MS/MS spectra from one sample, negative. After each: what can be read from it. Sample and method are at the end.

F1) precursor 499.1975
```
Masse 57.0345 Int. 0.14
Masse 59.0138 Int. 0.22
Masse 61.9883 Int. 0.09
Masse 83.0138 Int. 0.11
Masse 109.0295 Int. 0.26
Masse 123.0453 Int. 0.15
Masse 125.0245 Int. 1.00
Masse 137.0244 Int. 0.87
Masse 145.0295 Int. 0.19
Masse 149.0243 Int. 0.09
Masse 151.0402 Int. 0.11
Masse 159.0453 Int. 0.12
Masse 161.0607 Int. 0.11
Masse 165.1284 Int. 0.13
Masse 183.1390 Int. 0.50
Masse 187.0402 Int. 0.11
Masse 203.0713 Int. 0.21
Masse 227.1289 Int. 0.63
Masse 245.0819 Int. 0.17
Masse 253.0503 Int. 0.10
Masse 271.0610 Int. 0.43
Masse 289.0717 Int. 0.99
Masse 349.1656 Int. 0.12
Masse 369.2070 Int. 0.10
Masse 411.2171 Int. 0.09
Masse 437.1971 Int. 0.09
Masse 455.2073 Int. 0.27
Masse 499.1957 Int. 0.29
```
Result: Ion formula C27H31O9-; adduct and structure open. Class: Flavonoids. Confidence 1.00. Energy setting: 27.5.
Peak formulas, by exact mass: 499.1957 = precursor; 455.2073 = C26H31O7- loss of CO2; 437.1971 = C26H29O6- loss of CH2O3; 411.2171 = C25H31O5- loss of C2O4; 369.2070 = C23H29O4- loss of C4H2O5; 349.1656 = C19H25O6- loss of C8H6O3; 289.0717 = C15H13O6-; 271.0610 = C15H11O5-; 253.0503 = C15H9O4-; 245.0819 = C14H13O4-; 227.1289 = C12H19O4-; 203.0713 = C12H11O3-; 187.0402 = C11H7O3-; 183.1390 = C11H19O2-; 165.1284 = C11H17O-; 161.0607 = C10H9O2-; 159.0453 = C10H7O2-; 151.0402 = C8H7O3-; 149.0243 = C8H5O3-; 145.0295 = C9H5O2-; 137.0244 = C7H5O3-; 125.0245 = C6H5O3-; 123.0453 = C7H7O2-; 109.0295 = C6H5O2-; 83.0138 = C4H3O2-; 59.0138 = C2H3O2-; 57.0345 = C3H5O-

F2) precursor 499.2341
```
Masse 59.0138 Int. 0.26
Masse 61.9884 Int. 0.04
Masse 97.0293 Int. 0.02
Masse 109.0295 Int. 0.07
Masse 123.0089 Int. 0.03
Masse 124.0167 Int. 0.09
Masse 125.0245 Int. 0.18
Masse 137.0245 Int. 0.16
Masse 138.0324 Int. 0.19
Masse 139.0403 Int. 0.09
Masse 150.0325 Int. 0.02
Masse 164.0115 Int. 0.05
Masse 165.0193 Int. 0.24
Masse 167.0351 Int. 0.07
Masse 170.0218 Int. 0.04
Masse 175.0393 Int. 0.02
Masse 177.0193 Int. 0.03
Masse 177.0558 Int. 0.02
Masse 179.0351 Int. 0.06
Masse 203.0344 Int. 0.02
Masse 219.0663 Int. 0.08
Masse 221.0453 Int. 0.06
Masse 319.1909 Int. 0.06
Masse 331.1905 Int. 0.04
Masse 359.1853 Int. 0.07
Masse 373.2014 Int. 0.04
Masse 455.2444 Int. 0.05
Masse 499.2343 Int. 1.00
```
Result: Ion formula C28H35O8-; adduct and structure open. Confidence 0.98. Energy setting: 27.5.
Peak formulas, by exact mass: 499.2343 = precursor; 455.2444 = C27H35O6- loss of CO2; 221.0453 = C11H9O5-; 219.0663 = C12H11O4-; 203.0344 = C11H7O4-; 179.0351 = C9H7O4-; 177.0558 = C10H9O3-; 177.0193 = C9H5O4-; 170.0218 = C7H6O5-•; 167.0351 = C8H7O4-; 165.0193 = C8H5O4-; 139.0403 = C7H7O3-; 138.0324 = C7H6O3-•; 137.0245 = C7H5O3-; 125.0245 = C6H5O3-; 124.0167 = C6H4O3-•; 109.0295 = C6H5O2-; 97.0293 = C5H5O2-; 59.0138 = C2H3O2-

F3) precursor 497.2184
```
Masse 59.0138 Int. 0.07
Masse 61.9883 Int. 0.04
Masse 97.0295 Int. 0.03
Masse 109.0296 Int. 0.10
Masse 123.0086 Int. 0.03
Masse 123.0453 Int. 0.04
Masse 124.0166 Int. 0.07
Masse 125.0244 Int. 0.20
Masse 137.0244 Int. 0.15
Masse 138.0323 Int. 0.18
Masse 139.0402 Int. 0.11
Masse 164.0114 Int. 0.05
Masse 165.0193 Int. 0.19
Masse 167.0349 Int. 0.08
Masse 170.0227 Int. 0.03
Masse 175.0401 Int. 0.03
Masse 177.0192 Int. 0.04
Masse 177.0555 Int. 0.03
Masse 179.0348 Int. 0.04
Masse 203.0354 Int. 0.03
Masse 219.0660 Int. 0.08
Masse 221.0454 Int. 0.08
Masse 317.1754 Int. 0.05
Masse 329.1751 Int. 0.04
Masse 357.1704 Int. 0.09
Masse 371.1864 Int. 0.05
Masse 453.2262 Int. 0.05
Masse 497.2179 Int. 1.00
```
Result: Ion formula C28H33O8-; adduct and structure open. Confidence 0.97. Energy setting: 27.5.
Peak formulas, by exact mass: 497.2179 = precursor; 371.1864 = C22H27O5- loss of C6H6O3; 357.1704 = C21H25O5- loss of C7H8O3; 317.1754 = C19H25O4- loss of C9H8O4; 221.0454 = C11H9O5-; 219.0660 = C12H11O4-; 203.0354 = C11H7O4-; 179.0348 = C9H7O4-; 177.0555 = C10H9O3-; 177.0192 = C9H5O4-; 175.0401 = C10H7O3-; 170.0227 = C7H6O5-•; 167.0349 = C8H7O4-; 165.0193 = C8H5O4-; 139.0402 = C7H7O3-; 138.0323 = C7H6O3-•; 137.0244 = C7H5O3-; 125.0244 = C6H5O3-; 124.0166 = C6H4O3-•; 123.0453 = C7H7O2-; 109.0296 = C6H5O2-; 97.0295 = C5H5O2-; 59.0138 = C2H3O2-

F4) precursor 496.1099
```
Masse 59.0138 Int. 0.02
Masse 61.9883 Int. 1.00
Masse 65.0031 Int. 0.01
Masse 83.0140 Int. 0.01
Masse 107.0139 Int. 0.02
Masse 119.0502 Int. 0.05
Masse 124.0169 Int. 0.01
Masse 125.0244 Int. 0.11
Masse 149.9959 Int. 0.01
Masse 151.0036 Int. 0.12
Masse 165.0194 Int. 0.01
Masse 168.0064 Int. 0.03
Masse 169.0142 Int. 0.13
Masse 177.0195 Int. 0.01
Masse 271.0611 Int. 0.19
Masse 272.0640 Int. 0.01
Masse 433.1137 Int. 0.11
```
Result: Level 4: C21H22NO13-. Energy setting: 27.5.
Peak formulas, by exact mass: 271.0611 = C15H11O5-; 169.0142 = C7H5O5-; 125.0244 = C6H5O3-; 119.0502 = C8H7O-

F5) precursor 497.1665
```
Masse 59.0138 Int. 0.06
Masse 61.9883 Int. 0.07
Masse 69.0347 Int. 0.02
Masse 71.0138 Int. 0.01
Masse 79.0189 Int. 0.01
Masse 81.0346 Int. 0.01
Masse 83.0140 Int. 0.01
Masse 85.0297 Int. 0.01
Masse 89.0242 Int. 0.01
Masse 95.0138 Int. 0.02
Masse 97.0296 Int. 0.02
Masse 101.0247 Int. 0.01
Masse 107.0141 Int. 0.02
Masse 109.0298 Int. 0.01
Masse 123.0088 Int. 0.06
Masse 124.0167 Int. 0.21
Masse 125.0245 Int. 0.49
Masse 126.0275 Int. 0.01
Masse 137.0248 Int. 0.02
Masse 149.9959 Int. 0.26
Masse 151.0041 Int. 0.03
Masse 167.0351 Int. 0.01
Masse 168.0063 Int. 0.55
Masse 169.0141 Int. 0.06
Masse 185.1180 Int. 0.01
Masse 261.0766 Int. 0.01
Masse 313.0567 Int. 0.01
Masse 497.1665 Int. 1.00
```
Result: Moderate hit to cypellocarpin A, CC(C)(O)C1CC=C(C(=O)OCC2OC(Oc3cc(C(=O)O)cc(O)c3O)C(O)C(O)C2O)CC1; C23H30O12 as [M-H]-. The formula is firmer than the structure. Energy setting: 27.5.
Peak formulas, by exact mass: 497.1665 = precursor; 169.0141 = C7H5O5-; 168.0063 = C7H4O5-•; 125.0245 = C6H5O3-; 124.0167 = C6H4O3-•; 97.0296 = C5H5O2-; 95.0138 = C5H3O2-; 81.0346 = C5H5O-; 79.0189 = C5H3O-; 69.0347 = C4H5O-

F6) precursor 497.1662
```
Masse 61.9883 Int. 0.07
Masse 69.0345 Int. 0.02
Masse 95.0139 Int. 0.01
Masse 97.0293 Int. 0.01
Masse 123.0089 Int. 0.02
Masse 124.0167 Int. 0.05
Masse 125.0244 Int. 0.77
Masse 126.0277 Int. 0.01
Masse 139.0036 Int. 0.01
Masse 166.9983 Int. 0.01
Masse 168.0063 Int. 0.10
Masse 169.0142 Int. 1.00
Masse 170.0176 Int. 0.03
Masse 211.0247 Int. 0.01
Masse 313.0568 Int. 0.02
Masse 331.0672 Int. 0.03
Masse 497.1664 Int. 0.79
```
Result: C23H30O12, seen as [M-H]-. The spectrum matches cypellocarpin A, CC(C)(O)C1CC=C(C(=O)OCC2OC(Oc3cc(C(=O)O)cc(O)c3O)C(O)C(O)C2O)CC1 (MSI level 2). The spectrum does not separate it from Eucalmaidin B (CC(C)(O)C1CC=C(C(=O)OCC2OC(Oc3c(O)cc(C(=O)O)cc3O)C(O)C(O)C2O)CC1). Energy setting: 27.5.
Peak formulas, by exact mass: 497.1664 = precursor; 331.0672 = C13H15O10- loss of C10H14O2; 169.0142 = C7H5O5-; 125.0244 = C6H5O3-; 97.0293 = C5H5O2-

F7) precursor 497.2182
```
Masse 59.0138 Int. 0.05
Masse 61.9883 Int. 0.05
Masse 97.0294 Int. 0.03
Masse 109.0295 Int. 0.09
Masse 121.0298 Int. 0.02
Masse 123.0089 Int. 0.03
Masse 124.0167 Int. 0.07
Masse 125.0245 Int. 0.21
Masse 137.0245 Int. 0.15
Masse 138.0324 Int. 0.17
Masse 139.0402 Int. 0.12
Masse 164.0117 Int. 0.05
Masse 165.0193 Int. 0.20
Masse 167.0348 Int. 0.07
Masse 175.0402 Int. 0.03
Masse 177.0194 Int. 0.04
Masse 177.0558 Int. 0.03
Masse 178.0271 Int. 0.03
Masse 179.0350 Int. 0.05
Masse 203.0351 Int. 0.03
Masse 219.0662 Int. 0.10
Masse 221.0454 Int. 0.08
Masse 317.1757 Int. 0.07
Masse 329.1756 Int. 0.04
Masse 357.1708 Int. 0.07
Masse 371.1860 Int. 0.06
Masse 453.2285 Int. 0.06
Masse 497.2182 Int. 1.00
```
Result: Ion formula C28H33O8-; adduct and structure open. Confidence 0.97. Energy setting: 27.5.
Peak formulas, by exact mass: 497.2182 = precursor; 453.2285 = C27H33O6- loss of CO2; 371.1860 = C22H27O5- loss of C6H6O3; 357.1708 = C21H25O5- loss of C7H8O3; 329.1756 = C20H25O4- loss of C8H8O4; 317.1757 = C19H25O4- loss of C9H8O4; 221.0454 = C11H9O5-; 219.0662 = C12H11O4-; 203.0351 = C11H7O4-; 179.0350 = C9H7O4-; 178.0271 = C9H6O4-•; 177.0558 = C10H9O3-; 177.0194 = C9H5O4-; 175.0402 = C10H7O3-; 167.0348 = C8H7O4-; 165.0193 = C8H5O4-; 139.0402 = C7H7O3-; 138.0324 = C7H6O3-•; 137.0245 = C7H5O3-; 125.0245 = C6H5O3-; 124.0167 = C6H4O3-•; 121.0298 = C7H5O2-; 109.0295 = C6H5O2-; 97.0294 = C5H5O2-; 59.0138 = C2H3O2-

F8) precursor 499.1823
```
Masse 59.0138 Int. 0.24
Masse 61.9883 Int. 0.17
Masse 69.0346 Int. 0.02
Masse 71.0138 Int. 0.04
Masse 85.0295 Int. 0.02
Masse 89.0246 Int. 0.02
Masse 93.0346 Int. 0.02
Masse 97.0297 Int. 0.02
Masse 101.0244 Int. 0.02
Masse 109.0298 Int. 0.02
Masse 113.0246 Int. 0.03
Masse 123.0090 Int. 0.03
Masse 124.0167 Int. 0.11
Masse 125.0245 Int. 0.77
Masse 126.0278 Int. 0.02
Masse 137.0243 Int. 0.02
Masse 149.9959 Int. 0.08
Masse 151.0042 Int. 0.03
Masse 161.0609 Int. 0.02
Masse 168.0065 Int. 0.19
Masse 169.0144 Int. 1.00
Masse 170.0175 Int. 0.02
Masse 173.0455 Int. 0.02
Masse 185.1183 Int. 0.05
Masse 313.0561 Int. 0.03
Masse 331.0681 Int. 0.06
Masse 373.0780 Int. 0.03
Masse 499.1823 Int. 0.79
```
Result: Level 3: related to the [M-H]- ion of cypellocarpin A, CC(C)(O)C1CC=C(C(=O)OCC2OC(Oc3cc(C(=O)O)cc(O)c3O)C(O)C(O)C2O)CC1, with +H2 (+2.0157 Da). Ion C23H31O12-, neutral C23H32O12. The link is tentative. Energy setting: 27.5.
Peak formulas, by exact mass: 499.1823 = precursor; 331.0681 = C13H15O10- loss of C10H16O2; 313.0561 = C13H13O9- loss of C10H18O3; 185.1183 = C10H17O3-; 169.0144 = C7H5O5-; 168.0065 = C7H4O5-•; 125.0245 = C6H5O3-; 124.0167 = C6H4O3-•

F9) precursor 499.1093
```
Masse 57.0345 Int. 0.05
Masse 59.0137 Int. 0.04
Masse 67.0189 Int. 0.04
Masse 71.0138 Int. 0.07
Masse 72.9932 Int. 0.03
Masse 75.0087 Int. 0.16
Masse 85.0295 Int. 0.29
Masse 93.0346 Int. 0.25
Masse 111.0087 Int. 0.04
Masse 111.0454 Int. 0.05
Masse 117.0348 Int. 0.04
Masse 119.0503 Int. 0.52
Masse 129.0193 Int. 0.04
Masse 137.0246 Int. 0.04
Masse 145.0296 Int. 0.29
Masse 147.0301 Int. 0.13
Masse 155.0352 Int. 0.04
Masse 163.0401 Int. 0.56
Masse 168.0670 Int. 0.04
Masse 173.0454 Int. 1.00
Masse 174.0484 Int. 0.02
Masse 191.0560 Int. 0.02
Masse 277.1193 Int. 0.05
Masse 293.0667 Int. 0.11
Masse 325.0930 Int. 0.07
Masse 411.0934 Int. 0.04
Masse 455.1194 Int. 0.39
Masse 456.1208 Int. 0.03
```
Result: C21H23O14-; most likely C21H24O14 as [M-H]-. No structure assigned. Confidence 0.76. Energy setting: 27.5.
Peak formulas, by exact mass: 455.1194 = C20H23O12- loss of CO2; 325.0930 = C15H17O8- loss of C6H6O6; 293.0667 = C14H13O7-; 173.0454 = C7H9O5-; 163.0401 = C9H7O3-; 155.0352 = C7H7O4-; 147.0301 = C5H7O5-; 145.0296 = C9H5O2-; 137.0246 = C7H5O3-; 129.0193 = C5H5O4-; 119.0503 = C8H7O-; 117.0348 = C8H5O-; 111.0454 = C6H7O2-; 93.0346 = C6H5O-; 85.0295 = C4H5O2-; 75.0087 = C2H3O3-; 71.0138 = C3H3O2-; 67.0189 = C4H3O-; 59.0137 = C2H3O2-; 57.0345 = C3H5O-

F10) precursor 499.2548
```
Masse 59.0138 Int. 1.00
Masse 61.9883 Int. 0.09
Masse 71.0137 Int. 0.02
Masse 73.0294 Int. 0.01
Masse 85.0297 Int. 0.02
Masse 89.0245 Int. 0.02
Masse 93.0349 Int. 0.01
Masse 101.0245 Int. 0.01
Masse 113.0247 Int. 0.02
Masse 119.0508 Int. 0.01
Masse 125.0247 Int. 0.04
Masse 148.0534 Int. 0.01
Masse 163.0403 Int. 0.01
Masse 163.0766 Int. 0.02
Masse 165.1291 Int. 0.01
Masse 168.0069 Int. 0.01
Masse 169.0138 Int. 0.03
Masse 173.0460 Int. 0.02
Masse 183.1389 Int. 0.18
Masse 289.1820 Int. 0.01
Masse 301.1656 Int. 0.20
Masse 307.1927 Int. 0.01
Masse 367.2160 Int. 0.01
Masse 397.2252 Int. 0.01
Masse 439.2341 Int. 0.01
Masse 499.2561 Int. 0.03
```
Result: Formula only (level 4): C25H40O10, [M-H]-. Energy setting: 27.5.
Peak formulas, by exact mass: 499.2561 = precursor; 301.1656 = C15H25O6- loss of C10H14O4; 183.1389 = C11H19O2-; 59.0138 = C2H3O2-

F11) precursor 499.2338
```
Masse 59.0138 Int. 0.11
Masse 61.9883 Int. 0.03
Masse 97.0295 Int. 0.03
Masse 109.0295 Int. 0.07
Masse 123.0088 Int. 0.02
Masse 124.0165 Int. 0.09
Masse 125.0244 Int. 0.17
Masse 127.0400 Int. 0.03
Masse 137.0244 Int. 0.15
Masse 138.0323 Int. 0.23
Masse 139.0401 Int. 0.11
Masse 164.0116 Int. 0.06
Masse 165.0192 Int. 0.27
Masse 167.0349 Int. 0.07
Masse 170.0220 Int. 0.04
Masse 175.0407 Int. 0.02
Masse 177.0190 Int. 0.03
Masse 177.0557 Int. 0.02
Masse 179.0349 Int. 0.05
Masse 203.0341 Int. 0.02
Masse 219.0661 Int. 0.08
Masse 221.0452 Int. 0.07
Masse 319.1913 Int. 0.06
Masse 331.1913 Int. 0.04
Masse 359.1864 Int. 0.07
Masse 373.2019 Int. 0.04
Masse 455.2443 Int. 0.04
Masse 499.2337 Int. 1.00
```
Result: Ion formula C28H35O8-; adduct and structure open. Confidence 0.98. Energy setting: 27.5.
Peak formulas, by exact mass: 499.2337 = precursor; 455.2443 = C27H35O6- loss of CO2; 373.2019 = C22H29O5- loss of C6H6O3; 359.1864 = C21H27O5- loss of C7H8O3; 331.1913 = C20H27O4- loss of C8H8O4; 319.1913 = C19H27O4- loss of C9H8O4; 221.0452 = C11H9O5-; 219.0661 = C12H11O4-; 179.0349 = C9H7O4-; 177.0557 = C10H9O3-; 177.0190 = C9H5O4-; 175.0407 = C10H7O3-; 170.0220 = C7H6O5-•; 167.0349 = C8H7O4-; 165.0192 = C8H5O4-; 139.0401 = C7H7O3-; 138.0323 = C7H6O3-•; 137.0244 = C7H5O3-; 127.0400 = C6H7O3-; 125.0244 = C6H5O3-; 124.0165 = C6H4O3-•; 109.0295 = C6H5O2-; 97.0295 = C5H5O2-; 59.0138 = C2H3O2-

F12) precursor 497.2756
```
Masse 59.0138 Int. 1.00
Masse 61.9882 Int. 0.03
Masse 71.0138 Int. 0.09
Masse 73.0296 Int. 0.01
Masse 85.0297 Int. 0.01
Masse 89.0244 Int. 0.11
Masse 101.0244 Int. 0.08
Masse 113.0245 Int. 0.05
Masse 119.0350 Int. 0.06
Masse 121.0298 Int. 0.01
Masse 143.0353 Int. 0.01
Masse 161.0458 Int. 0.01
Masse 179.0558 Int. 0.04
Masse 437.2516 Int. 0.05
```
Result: Tentative composition C26H41O9-. Confidence 0.64. Energy setting: 27.5.
Peak formulas, by exact mass: 179.0558 = C6H11O6-; 119.0350 = C4H7O4-; 113.0245 = C5H5O3-; 101.0244 = C4H5O3-; 89.0244 = C3H5O3-; 71.0138 = C3H3O2-; 59.0138 = C2H3O2-

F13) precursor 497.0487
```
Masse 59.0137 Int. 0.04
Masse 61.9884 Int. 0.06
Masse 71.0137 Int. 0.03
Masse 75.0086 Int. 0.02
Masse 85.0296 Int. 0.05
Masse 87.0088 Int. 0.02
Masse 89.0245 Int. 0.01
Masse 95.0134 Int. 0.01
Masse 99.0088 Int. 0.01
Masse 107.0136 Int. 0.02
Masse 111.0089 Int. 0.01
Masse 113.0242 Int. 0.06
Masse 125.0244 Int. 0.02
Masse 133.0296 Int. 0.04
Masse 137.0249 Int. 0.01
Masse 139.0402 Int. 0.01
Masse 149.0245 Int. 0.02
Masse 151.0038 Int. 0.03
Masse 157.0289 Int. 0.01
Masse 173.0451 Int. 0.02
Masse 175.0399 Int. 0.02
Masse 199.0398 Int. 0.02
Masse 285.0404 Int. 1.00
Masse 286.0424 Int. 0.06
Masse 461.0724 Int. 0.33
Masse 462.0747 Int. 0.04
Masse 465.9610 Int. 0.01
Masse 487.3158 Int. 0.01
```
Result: Luteolin 7-glucuronide, O=C(O)C1OC(Oc2cc(O)c3c(=O)cc(-c4ccc(O)c(O)c4)oc3c2)C(O)C(O)C1O or a close isomer (C21H18O12, [M+Cl]-). Class: Flavonoids. Confidence 0.93. Energy setting: 27.5.
Chance of each structure for C21H18O12 [M+Cl]-: Luteolin 7-glucuronide, O=C(O)C1OC(Oc2cc(O)c3c(=O)cc(-c4ccc(O)c(O)c4)oc3c2)C(O)C(O)C1O: 0.38; Luteolin 3'-o-glucuronide, O=C(O)C1OC(Oc2cc(-c3cc(=O)c4c(O)cc(O)cc4o3)ccc2O)C(O)C(O)C1O: 0.07; other: 0.55
Peak formulas, by exact mass: 461.0724 = C21H17O12- loss of HCl; 285.0404 = C15H9O6-; 133.0296 = C8H5O2-; 113.0242 = C5H5O3-; 85.0296 = C4H5O2-; 59.0137 = C2H3O2-

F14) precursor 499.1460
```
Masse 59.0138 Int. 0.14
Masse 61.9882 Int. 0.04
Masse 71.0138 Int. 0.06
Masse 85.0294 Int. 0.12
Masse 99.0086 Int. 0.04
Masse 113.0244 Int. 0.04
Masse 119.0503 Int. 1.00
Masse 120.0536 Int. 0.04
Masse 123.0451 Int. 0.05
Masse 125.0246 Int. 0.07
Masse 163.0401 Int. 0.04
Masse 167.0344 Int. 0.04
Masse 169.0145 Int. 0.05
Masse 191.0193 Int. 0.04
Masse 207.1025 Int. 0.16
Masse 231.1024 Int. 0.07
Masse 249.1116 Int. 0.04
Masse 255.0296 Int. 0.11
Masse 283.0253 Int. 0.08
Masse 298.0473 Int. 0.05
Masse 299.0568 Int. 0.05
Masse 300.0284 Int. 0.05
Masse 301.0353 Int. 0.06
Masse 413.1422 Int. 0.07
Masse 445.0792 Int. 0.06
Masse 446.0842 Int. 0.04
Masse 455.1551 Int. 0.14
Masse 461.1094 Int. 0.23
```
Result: C22H27O13-; most likely C22H28O13 as [M-H]-. No structure assigned. Confidence 0.98. Energy setting: 27.5.
Peak formulas, by exact mass: 231.1024 = C14H15O3-; 207.1025 = C12H15O3-; 169.0145 = C7H5O5-; 163.0401 = C9H7O3-; 125.0246 = C6H5O3-; 123.0451 = C7H7O2-; 119.0503 = C8H7O-; 99.0086 = C4H3O3-; 85.0294 = C4H5O2-; 71.0138 = C3H3O2-; 59.0138 = C2H3O2-

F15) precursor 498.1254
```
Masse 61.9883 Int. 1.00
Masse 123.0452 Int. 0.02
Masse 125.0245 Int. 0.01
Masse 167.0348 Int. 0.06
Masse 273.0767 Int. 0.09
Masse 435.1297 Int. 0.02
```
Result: Level 4: C21H24NO13-. Energy setting: 27.5.
Peak formulas, by exact mass: 273.0767 = C15H13O5-; 167.0348 = C8H7O4-

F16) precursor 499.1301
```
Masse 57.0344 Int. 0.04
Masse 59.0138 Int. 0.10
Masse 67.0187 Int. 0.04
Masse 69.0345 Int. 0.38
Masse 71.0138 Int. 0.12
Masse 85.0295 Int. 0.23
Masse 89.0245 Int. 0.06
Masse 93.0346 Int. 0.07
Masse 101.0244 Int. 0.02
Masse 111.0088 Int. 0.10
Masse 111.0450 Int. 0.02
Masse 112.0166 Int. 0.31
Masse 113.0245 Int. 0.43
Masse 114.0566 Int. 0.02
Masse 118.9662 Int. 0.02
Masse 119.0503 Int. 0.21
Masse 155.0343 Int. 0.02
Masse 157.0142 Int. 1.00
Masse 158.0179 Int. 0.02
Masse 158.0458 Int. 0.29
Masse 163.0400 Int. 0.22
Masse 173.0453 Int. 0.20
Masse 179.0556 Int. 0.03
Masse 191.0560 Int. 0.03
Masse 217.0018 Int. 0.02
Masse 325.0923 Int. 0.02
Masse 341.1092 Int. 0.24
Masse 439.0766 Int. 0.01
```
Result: Tentative composition C18H27O16-. Confidence 0.81. Energy setting: 27.5.
Peak formulas, by exact mass: 341.1092 = C12H21O11- loss of C6H6O5; 173.0453 = C7H9O5-; 163.0400 = C9H7O3-; 157.0142 = C6H5O5-; 119.0503 = C8H7O-; 113.0245 = C5H5O3-; 112.0166 = C5H4O3-•; 111.0088 = C5H3O3-; 93.0346 = C6H5O-; 89.0245 = C3H5O3-; 85.0295 = C4H5O2-; 71.0138 = C3H3O2-; 69.0345 = C4H5O-; 59.0138 = C2H3O2-; 57.0344 = C3H5O-

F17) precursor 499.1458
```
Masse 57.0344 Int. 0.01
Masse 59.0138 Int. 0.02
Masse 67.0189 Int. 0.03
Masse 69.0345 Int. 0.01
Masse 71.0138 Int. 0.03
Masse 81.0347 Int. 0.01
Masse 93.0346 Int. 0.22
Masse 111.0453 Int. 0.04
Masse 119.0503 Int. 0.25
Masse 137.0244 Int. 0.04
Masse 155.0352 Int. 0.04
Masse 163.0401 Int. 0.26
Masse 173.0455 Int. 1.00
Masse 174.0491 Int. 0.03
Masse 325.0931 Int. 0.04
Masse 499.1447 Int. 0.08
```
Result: C22H27O13-; most likely C22H28O13 as [M-H]-. No structure assigned. Class: Organooxygen compounds. Confidence 1.00. Energy setting: 27.5.
Peak formulas, by exact mass: 499.1447 = precursor; 173.0455 = C7H9O5-; 163.0401 = C9H7O3-; 155.0352 = C7H7O4-; 119.0503 = C8H7O-; 93.0346 = C6H5O-

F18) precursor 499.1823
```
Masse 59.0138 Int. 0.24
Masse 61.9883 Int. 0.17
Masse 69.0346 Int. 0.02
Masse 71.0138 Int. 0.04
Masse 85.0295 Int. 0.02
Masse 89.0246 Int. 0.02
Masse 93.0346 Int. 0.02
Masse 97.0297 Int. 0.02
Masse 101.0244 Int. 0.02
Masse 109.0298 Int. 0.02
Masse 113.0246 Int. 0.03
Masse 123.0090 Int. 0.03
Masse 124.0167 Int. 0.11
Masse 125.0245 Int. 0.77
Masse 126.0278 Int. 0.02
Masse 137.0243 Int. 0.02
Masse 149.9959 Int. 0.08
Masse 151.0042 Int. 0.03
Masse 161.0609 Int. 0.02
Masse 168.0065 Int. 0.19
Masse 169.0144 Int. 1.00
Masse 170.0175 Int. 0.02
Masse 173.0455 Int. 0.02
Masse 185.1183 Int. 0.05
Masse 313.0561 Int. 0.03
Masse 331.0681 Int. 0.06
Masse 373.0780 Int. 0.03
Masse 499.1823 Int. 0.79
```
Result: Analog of cypellocarpin A (CC(C)(O)C1CC=C(C(=O)OCC2OC(Oc3cc(C(=O)O)cc(O)c3O)C(O)C(O)C2O)CC1); mass difference +2.0157, +H2. Formula C23H32O12, [M-H]-. Treat the relationship as a lead only. Energy setting: 27.5.
Peak formulas, by exact mass: 499.1823 = precursor; 331.0681 = C13H15O10- loss of C10H16O2; 313.0561 = C13H13O9- loss of C10H18O3; 185.1183 = C10H17O3-; 169.0144 = C7H5O5-; 168.0065 = C7H4O5-•; 125.0245 = C6H5O3-; 124.0167 = C6H4O3-•

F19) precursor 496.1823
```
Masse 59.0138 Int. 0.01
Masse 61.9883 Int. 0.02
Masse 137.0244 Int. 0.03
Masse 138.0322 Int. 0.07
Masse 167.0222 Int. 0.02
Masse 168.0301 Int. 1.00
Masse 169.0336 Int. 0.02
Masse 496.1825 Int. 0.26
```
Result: Formula only (level 4): C23H31NO11, [M-H]-. Energy setting: 27.5.
Peak formulas, by exact mass: 496.1825 = precursor; 168.0301 = C7H6NO4-

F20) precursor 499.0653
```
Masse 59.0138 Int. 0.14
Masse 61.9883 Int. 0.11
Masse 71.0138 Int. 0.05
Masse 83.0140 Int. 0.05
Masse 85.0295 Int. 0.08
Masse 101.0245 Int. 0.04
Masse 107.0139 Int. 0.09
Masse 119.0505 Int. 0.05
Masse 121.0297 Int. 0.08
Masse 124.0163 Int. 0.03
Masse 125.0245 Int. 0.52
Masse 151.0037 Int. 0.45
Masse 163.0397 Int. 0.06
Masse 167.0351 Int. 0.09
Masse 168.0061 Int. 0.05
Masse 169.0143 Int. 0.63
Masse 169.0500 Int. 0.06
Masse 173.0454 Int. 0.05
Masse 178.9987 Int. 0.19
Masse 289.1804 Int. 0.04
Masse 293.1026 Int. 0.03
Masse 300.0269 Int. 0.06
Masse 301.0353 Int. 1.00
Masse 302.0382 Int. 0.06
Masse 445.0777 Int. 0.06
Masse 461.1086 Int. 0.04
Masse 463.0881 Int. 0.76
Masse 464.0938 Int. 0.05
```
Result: Ion formula C21H20ClO12-; adduct and structure open. Confidence 1.00. Energy setting: 27.5.
Peak formulas, by exact mass: 463.0881 = C21H19O12- loss of HCl; 445.0777 = C21H17O11- loss of H3ClO; 301.0353 = C15H9O7- loss of C6H11ClO5; 173.0454 = C7H9O5-; 169.0500 = C8H9O4-; 169.0143 = C7H5O5-; 167.0351 = C8H7O4-; 163.0397 = C9H7O3-; 125.0245 = C6H5O3-; 121.0297 = C7H5O2-; 119.0505 = C8H7O-; 85.0295 = C4H5O2-; 83.0140 = C4H3O2-; 71.0138 = C3H3O2-; 59.0138 = C2H3O2-

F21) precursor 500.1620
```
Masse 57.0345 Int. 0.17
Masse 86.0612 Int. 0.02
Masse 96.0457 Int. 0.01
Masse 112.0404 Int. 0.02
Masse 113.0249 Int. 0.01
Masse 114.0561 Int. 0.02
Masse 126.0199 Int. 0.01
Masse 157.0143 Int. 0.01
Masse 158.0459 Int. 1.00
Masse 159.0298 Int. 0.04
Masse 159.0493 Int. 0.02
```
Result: Tentative composition C18H30NO15-. Confidence 0.57. Energy setting: 27.5.
Peak formulas, by exact mass: 158.0459 = C6H8NO4-; 57.0345 = C3H5O-

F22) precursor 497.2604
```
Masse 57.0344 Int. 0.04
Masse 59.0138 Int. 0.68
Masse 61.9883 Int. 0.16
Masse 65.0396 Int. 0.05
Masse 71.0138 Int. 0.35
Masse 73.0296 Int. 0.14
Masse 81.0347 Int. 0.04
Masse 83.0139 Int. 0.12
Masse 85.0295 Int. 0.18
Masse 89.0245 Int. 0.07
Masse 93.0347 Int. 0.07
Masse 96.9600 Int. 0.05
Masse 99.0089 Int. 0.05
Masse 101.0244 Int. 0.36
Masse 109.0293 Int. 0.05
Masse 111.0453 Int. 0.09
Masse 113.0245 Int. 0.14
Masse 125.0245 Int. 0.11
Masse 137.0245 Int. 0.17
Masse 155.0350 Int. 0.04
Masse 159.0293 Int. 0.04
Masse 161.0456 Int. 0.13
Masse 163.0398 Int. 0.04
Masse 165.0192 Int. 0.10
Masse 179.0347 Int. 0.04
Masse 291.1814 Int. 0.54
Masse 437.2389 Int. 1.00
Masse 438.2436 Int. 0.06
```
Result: Ion formula C22H41O12-; adduct and structure open. Class: Fatty Acyls. Confidence 0.98. Energy setting: 27.5.
Peak formulas, by exact mass: 437.2389 = C20H37O10- loss of C2H4O2; 291.1814 = C14H27O6-; 179.0347 = C9H7O4-; 165.0192 = C8H5O4-; 161.0456 = C6H9O5-; 137.0245 = C7H5O3-; 125.0245 = C6H5O3-; 113.0245 = C5H5O3-; 111.0453 = C6H7O2-; 109.0293 = C6H5O2-; 101.0244 = C4H5O3-; 99.0089 = C4H3O3-; 93.0347 = C6H5O-; 89.0245 = C3H5O3-; 85.0295 = C4H5O2-; 83.0139 = C4H3O2-; 81.0347 = C5H5O-; 73.0296 = C3H5O2-; 71.0138 = C3H3O2-; 65.0396 = C5H5-; 59.0138 = C2H3O2-; 57.0344 = C3H5O-

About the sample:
Source given for the study: Biancaea decapetala
Acquired on: Q Exactive
Study: Reference metabolome of Biancaea decapetala, several tissues, redundant spectra removed
